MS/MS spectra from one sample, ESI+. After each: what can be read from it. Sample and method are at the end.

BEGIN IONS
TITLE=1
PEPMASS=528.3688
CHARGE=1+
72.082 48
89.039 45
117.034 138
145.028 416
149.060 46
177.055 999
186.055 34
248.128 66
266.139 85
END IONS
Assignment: Fragments: 266.139 C14H20NO4+, 177.055 C10H9O3+, 145.028 C9H5O2+, 117.034 C8H5O+. The ion is C32H50NO5+. (p = 0.98). CE 27.5.

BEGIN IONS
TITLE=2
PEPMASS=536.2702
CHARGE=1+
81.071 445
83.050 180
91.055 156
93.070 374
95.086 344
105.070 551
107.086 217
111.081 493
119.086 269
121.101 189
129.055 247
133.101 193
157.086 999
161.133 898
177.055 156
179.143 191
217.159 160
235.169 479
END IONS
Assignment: Peaks explained: 235.169 C15H23O2+, 161.133 C12H17+, 157.086 C8H13O3+, 111.081 C7H11O+, 105.070 C8H9+, 81.071 C6H9+. Best ion formula, uncertain: C24H42NO12+. (p = 0.55). CE 27.5.

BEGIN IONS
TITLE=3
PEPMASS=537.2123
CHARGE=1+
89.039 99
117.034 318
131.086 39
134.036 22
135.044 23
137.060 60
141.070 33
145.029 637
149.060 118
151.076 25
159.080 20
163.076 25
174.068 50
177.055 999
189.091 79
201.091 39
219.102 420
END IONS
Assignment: Assigned ions: 177.055 C10H9O3+, 149.060 C9H9O2+, 145.029 C9H5O2+, 117.034 C8H5O+. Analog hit: 4-(acetyloxy)-2,3-bis[(4-hydroxy-3-methoxyphenyl)methyl]butyl (2E)-3-(4-hydroxy-3-methoxyphenyl)prop-2-enoate | COc1cc(C=CC(=O)OCC(Cc2ccc(O)c(OC)c2)C(COC(C)=O)Cc2ccc(O)c(OC)c2)ccc1O | [M+H]+ | delta -44.0262 | -C2H4O. Formula C30H32O9, [M+H]+. The link is tentative. CE 27.5.

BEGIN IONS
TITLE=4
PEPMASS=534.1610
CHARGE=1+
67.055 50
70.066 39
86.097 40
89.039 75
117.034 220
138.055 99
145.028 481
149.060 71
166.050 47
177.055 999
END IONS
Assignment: Fragments: 177.055 C10H9O3+, 145.028 C9H5O2+, 138.055 C7H8NO2+, 117.034 C8H5O+. The ion is C25H28NO12+. (p = 1.00). CE 27.5.

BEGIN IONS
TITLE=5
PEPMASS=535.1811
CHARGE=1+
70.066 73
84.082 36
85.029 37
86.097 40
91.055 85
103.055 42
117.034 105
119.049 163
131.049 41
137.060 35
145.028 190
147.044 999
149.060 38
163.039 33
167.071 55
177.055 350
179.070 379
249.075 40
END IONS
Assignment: Fragments: 179.070 C10H11O3+, 177.055 C10H9O3+, 147.044 C9H7O2+, 145.028 C9H5O2+. The ion is C26H31O12+. (p = 0.99). CE 27.5.

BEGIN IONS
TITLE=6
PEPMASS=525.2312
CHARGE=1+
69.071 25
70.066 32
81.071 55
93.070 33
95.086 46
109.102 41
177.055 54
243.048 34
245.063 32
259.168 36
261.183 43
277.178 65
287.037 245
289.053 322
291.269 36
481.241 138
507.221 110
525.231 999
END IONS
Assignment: Fragments: 507.221 C24H36NaO10+, 481.241 C23H38NaO9+, 289.053 C9H14NaO9+, 287.037 C9H12NaO9+. Ion C24H38NaO11+, likely [M+Na]+ of C24H38O11; structure open. (p = 0.96). CE 27.5.

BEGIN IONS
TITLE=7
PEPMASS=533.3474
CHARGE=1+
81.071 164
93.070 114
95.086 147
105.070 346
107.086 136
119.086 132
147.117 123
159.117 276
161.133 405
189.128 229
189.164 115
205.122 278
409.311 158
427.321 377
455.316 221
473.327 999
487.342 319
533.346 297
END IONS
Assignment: Fragments: 487.342 C30H47O5+, 473.327 C29H45O5+, 427.321 C28H43O3+, 205.122 C13H17O2+, 161.133 C12H17+, 105.070 C8H9+. The ion is C31H49O7+. (p = 0.96). CE 27.5.
Structure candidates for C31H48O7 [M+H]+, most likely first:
phytolaccagenin, COC(=O)C1(C)CCC2(C(=O)O)CCC3(C)C(=CCC4C5(C)CC(O)C(O)C(C)(CO)C5CCC43C)C2C1, p=0.07
CC(=O)OC1CC2(C)C(CC(O)C3C4(C)CCC(O)C(C)C4CCC32C)C1=C1CCC(C(C)(C)O)OC1=O, p=0.06
other, p=0.87

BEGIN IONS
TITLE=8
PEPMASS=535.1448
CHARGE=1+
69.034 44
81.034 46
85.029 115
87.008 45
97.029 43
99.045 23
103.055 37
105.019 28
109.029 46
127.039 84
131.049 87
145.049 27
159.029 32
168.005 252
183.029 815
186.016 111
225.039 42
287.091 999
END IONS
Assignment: Fragment formulas: 287.091 C16H15O5+, 183.029 C8H7O5+, 131.049 C9H7O+, 127.039 C6H7O3+, 85.029 C4H5O2+, 81.034 C5H5O+. The ion is C25H27O13+. Likely class: Flavonoids. (p = 1.00). CE 27.5.

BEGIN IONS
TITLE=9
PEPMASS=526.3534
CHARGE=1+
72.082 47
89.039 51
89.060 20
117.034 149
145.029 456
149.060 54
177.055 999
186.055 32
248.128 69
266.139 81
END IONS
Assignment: Fragments: 266.139 C14H20NO4+, 177.055 C10H9O3+, 145.029 C9H5O2+, 117.034 C8H5O+. Level 4: C32H48NO5+. CE 27.5.

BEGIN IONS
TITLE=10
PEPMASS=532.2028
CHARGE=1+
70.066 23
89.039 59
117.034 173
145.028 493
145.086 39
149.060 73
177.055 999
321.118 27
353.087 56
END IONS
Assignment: Peaks explained: 177.055 C10H9O3+, 145.028 C9H5O2+. The ion is C23H34NO13+. (p = 0.97). CE 27.5.

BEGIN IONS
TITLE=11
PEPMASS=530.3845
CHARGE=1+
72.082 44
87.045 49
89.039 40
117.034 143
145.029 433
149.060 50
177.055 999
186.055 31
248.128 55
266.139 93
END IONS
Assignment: Peaks explained: 177.055 C10H9O3+, 145.029 C9H5O2+. The ion is C32H52NO5+. (p = 0.95). CE 27.5.

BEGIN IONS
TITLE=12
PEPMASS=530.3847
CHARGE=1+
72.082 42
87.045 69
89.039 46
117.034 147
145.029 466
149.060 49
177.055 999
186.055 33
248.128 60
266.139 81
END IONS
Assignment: Peaks explained: 177.055 C10H9O3+, 145.029 C9H5O2+. The ion is C32H52NO5+. (p = 0.95). CE 27.5.

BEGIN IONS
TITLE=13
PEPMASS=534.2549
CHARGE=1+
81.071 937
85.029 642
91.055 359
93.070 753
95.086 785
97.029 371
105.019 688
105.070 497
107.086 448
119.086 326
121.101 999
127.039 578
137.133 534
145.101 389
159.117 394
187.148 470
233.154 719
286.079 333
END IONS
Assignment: Fragments: 121.101 C9H13+, 81.071 C6H9+. The ion is C24H40NO12+. (p = 1.00). CE 27.5.

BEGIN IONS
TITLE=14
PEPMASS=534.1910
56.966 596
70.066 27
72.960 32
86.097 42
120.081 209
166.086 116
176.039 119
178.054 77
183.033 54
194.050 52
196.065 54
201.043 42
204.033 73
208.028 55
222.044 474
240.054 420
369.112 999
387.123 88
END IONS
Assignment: Unassigned. CE 27.5.

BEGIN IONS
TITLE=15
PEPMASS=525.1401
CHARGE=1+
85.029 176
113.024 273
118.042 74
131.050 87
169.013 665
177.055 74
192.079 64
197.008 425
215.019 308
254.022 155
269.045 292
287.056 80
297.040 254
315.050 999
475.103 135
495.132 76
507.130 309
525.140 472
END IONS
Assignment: Fragment formulas: 507.130 C27H23O10+, 315.050 C16H11O7+, 269.045 C15H9O5+, 215.019 C8H7O7+, 197.008 C8H5O6+, 169.013 C7H5O5+. Best ion formula, uncertain: C27H25O11+. (p = 0.77). CE 27.5.

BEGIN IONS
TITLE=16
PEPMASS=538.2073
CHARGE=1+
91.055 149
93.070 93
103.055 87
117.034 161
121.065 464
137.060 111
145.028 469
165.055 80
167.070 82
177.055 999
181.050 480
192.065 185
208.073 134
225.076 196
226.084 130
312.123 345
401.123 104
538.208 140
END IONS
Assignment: Main product ions: 312.123 C18H18NO4+, 225.076 C11H13O5+, 181.050 C9H9O4+, 177.055 C10H9O3+, 145.028 C9H5O2+, 121.065 C8H9O+. Ion C29H32NO9+, likely [M+H]+ of C29H31NO9; structure open. (p = 0.99). CE 27.5.
Structure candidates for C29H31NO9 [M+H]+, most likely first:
COc1cc(C=CC(=O)NCCc2ccc(O)cc2)ccc1OC(CO)C(=O)c1cc(OC)c(O)c(OC)c1 (in silico), p=0.22
other, p=0.78

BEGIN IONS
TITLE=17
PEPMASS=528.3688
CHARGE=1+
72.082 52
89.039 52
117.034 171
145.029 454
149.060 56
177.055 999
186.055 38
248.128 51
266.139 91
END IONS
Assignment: Fragments: 266.139 C14H20NO4+, 177.055 C10H9O3+, 149.060 C9H9O2+, 145.029 C9H5O2+, 117.034 C8H5O+, 72.082 C4H10N+. The ion is C32H50NO5+. (p = 0.98). CE 27.5.

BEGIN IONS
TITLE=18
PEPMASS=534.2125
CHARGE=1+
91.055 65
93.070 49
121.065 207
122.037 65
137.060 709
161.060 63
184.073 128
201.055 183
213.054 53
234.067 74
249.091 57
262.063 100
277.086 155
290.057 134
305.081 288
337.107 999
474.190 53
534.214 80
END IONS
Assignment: Assigned ions: 337.107 C20H17O5+, 137.060 C8H9O2+. The ion is C30H32NO8+. Likely class: 2-arylbenzofuran flavonoids. (p = 0.95). CE 27.5.

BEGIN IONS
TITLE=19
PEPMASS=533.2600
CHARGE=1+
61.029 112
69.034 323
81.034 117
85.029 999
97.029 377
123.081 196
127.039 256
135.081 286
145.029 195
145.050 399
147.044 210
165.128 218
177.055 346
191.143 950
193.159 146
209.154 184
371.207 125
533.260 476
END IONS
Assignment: Fragment formulas: 191.143 C13H19O+, 145.050 C6H9O4+, 97.029 C5H5O2+, 85.029 C4H5O2+. The ion is C25H41O12+. (p = 0.98). CE 27.5.

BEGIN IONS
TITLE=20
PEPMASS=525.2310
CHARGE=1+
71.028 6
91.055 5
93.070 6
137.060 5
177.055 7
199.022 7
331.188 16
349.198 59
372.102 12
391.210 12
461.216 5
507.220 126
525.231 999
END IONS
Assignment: Peaks explained: 507.220 C24H36NaO10+, 349.198 C18H30NaO5+. Ion C24H38NaO11+, likely [M+Na]+ of C24H38O11; structure open. (p = 0.97). CE 27.5.

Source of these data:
Organism listed for the study: Bassia scoparia
MS platform: Q Exactive
Study: Reference metabolome of Bassia scoparia, several tissues, redundant spectra removed
